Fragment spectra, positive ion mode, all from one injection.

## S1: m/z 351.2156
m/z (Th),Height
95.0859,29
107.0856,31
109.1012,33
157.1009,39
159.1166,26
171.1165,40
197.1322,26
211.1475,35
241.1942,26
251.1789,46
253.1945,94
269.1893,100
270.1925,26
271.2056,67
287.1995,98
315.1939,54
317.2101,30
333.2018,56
The ion is C20H31O5+. Confidence 1.00. Eluted at 527 s.
Peak formulas, by exact mass: 287.1995 = C19H27O2+ loss of CH2O2 + H2O; 271.2056 = C19H27O+ loss of CH4O4; 269.1893 = C19H25O+ loss of CH6O4; 253.1945 = C19H25+ loss of CH6O5; 251.1789 = C19H23+; 241.1942 = C18H25+; 171.1165 = C13H15+; 159.1166 = C12H15+; 157.1009 = C12H13+; 109.1012 = C8H13+; 107.0856 = C8H11+; 95.0859 = C7H11+

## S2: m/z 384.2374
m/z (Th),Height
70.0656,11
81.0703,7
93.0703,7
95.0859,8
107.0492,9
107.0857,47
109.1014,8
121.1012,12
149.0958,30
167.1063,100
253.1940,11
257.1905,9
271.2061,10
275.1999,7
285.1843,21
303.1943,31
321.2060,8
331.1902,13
C20H34NO6+; most likely C20H30O6 as [M+NH4]+. No structure assigned. Likely class: Prenol lipids. Confidence 0.95. Eluted at 529 s.
Peak formulas, by exact mass: 331.1902 = C20H27O4+ loss of 2 H2O + NH3; 321.2060 = C19H29O4+ loss of CH5NO2; 303.1943 = C19H27O3+ loss of CH7NO3; 285.1843 = C19H25O2+ loss of CH9NO4; 275.1999 = C18H27O2+; 271.2061 = C19H27O+; 257.1905 = C18H25O+; 253.1940 = C19H25+; 167.1063 = C10H15O2+; 149.0958 = C10H13O+; 121.1012 = C9H13+; 109.1014 = C8H13+; 107.0857 = C8H11+; 107.0492 = C7H7O+; 95.0859 = C7H11+; 93.0703 = C7H9+; 81.0703 = C6H9+

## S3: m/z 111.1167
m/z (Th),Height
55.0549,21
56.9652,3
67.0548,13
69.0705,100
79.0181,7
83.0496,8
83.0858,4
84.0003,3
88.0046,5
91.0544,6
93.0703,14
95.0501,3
The ion is C8H15+. Confidence 1.00. Eluted at 536 s.
Peak formulas, by exact mass: 83.0858 = C6H11+ loss of C2H4; 69.0705 = C5H9+ loss of C3H6; 67.0548 = C5H7+ loss of C3H8; 55.0549 = C4H7+ loss of C4H8

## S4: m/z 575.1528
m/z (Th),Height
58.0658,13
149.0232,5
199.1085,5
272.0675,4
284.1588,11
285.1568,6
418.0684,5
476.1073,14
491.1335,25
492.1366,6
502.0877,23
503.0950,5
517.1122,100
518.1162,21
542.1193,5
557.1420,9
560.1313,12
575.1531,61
C31H27O11+; most likely C31H26O11 as [M+H]+. No structure assigned. Likely class: Naphthopyrans. Confidence 0.94. Eluted at 535 s.
Candidates for C31H26O11 [M+H]+, with the chance of each: Aurasperone F, COc1cc(OC)c2c(O)c3c(=O)cc(C)oc3c(-c3c(O)cc4cc5c(c(O)c4c3OC)C(=O)CC(C)(O)O5)c2c1 0.17; COc1cc(OC)c2c(O)c3c(c(-c4c(O)cc5cc(O)c6c(=O)cc(C)oc6c5c4OC)c2c1)OC(C)(O)CC3=O 0.09; Nigerasperone C, COc1cc(OC)c2c(O)c3c(c(-c4c(OC)c5c(O)c6c(O)cc(C)oc6cc5cc4=O)c2c1)OC(C)(O)CC3=O 0.06; something else 0.68
Peak formulas, by exact mass: 575.1531 = C31H27O11+ precursor; 560.1313 = C30H24O11+•; 557.1420 = C31H25O10+ loss of H2O; 517.1122 = C28H21O10+ loss of C3H6O; 503.0950 = C27H19O10+ loss of C4H8O; 502.0877 = C27H18O10+•; 491.1335 = C27H23O9+ loss of C4H4O2; 149.0232 = C8H5O3+

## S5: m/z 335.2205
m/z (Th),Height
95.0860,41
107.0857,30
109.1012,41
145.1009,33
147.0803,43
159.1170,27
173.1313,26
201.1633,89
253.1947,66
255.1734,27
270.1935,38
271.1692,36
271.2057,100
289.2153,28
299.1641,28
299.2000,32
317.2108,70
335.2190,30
The ion is C20H31O4+. Confidence 1.00. Eluted at 537 s.
Peak formulas, by exact mass: 335.2190 = C20H31O4+ precursor; 317.2108 = C20H29O3+ loss of H2O; 299.2000 = C20H27O2+ loss of 2 H2O; 289.2153 = C19H29O2+ loss of CH2O2; 271.2057 = C19H27O+ loss of CH2O2 + H2O; 271.1692 = C18H23O2+ loss of C2H8O2; 255.1734 = C18H23O+ loss of C2H8O3; 253.1947 = C19H25+ loss of CH6O4; 201.1633 = C15H21+; 159.1170 = C12H15+; 147.0803 = C10H11O+; 145.1009 = C11H13+; 109.1012 = C8H13+; 107.0857 = C8H11+; 95.0860 = C7H11+

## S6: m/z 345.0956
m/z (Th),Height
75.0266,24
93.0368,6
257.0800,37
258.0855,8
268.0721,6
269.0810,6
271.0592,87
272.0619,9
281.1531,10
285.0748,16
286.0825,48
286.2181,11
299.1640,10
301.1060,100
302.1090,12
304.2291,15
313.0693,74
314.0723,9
Tentative: Trypacidin (C18H16O7, [M+H]+), COC(=O)C1=CC(=O)C=C(OC)C12Oc1cc(C)cc(OC)c1C2=O, or a close isomer. Class: Organoheterocyclic compounds / Benzofurans. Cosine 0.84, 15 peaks. Eluted at 533 s.
Peak formulas, by exact mass: 313.0693 = C17H13O6+ loss of CH4O; 301.1060 = C17H17O5+ loss of CO2; 286.0825 = C16H14O5+•; 285.0748 = C16H13O5+ loss of C2H4O2; 271.0592 = C15H11O5+ loss of C3H6O2; 269.0810 = C16H13O4+ loss of C2H4O3; 257.0800 = C15H13O4+ loss of C3H4O3

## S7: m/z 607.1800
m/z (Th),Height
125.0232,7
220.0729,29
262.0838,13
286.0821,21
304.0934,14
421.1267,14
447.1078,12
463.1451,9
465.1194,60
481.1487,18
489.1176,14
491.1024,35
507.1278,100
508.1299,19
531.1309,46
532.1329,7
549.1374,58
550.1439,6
C32H31O12+; most likely C32H30O12 as [M+H]+. No structure assigned. Likely class: Naphthopyrans. Confidence 0.97. Eluted at 531 s.
Candidates for C32H30O12 [M+H]+, with the chance of each: bifonsecin B, COc1cc(OC)c2c(O)c3c(c(-c4c5c(c(O)c6c(OC)cc(OC)cc46)C(=O)CC(C)(O)O5)c2c1)OC(C)(O)CC3=O 0.07; aurasperone B, COc1cc(OC)c2c(O)c3c(c(-c4c(OC)cc5cc6c(c(O)c5c4OC)C(=O)CC(C)(O)O6)c2c1)OC(C)(O)CC3=O 0.06; something else 0.87
Peak formulas, by exact mass: 549.1374 = C29H25O11+ loss of C3H6O; 531.1309 = C29H23O10+ loss of C3H8O2; 507.1278 = C27H23O10+; 489.1176 = C27H21O9+; 481.1487 = C26H25O9+; 465.1194 = C25H21O9+; 447.1078 = C25H19O8+; 421.1267 = C24H21O7+; 304.0934 = C16H16O6+•; 262.0838 = C14H14O5+•; 220.0729 = C12H12O4+•; 125.0232 = C6H5O3+

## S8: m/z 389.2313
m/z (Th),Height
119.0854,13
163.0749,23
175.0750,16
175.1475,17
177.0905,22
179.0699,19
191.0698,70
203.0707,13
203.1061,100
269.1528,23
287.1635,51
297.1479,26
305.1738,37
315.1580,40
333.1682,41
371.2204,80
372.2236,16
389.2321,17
The ion is C23H33O5+. Confidence 0.99. Eluted at 528 s.
Peak formulas, by exact mass: 389.2321 = C23H33O5+ precursor; 371.2204 = C23H31O4+ loss of H2O; 333.1682 = C19H25O5+ loss of C4H8; 315.1580 = C19H23O4+ loss of C4H10O; 305.1738 = C18H25O4+ loss of C5H8O; 287.1635 = C18H23O3+; 269.1528 = C18H21O2+; 203.1061 = C13H15O2+; 203.0707 = C12H11O3+; 191.0698 = C11H11O3+; 179.0699 = C10H11O3+; 177.0905 = C11H13O2+; 175.1475 = C13H19+; 175.0750 = C11H11O2+; 163.0749 = C10H11O2+; 119.0854 = C9H11+

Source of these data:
The study covers: Bacteria, Fungi
Instrument: Q Exactive Plus
Study design: Building material coupons (OSB, MDF, gypsum, mold-resistant gypsum) were naturally inoculated at three locations, then wetted or kept dry at high humidity and swabbed over 30 days. Metabolomics, amplicon sequencing and qPCR were used to follow microbial and metabolic succession.
Material: building material coupon swab
Setting: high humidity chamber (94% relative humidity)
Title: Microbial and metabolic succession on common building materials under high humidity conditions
